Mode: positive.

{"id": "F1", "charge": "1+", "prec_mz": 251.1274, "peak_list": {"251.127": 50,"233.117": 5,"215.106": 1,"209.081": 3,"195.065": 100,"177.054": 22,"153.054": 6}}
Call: C14H19O4+; most likely C14H18O4 as [M+H]+. No structure assigned. Estimated probability 0.99. RT 147 s.
Ranked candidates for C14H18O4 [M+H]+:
  COc1cc(O)c(C(C)=O)c2c1CCC(C)(C)O2: 0.07
  Preremirol, COc1cc(O)c(CC=C(C)C)c(O)c1C(C)=O: 0.03
  none of these: 0.90

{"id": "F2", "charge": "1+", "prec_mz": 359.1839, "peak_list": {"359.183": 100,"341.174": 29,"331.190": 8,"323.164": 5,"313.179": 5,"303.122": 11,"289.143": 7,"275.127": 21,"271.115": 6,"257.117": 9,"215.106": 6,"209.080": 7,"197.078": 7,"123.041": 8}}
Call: The ion is C21H27O5+. Estimated probability 1.00. RT 166 s.

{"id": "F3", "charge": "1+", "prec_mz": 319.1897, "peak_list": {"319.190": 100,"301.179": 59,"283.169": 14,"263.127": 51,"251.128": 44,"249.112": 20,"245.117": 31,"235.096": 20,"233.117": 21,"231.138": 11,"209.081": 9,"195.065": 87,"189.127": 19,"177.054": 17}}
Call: The ion is C19H27O4+. Estimated probability 1.00. RT 176 s.

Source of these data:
Source given for the study: soil microbial community
Mass spectrometer: LTQ Orbitrap Velos Pro
This injection: treatment: rewetting with water to 19% gravimetric water; material: arid grassland soil; method: LC-MS/MS positive mode, reversed-phase lipidomics; time: 180 min after wet-up
Project: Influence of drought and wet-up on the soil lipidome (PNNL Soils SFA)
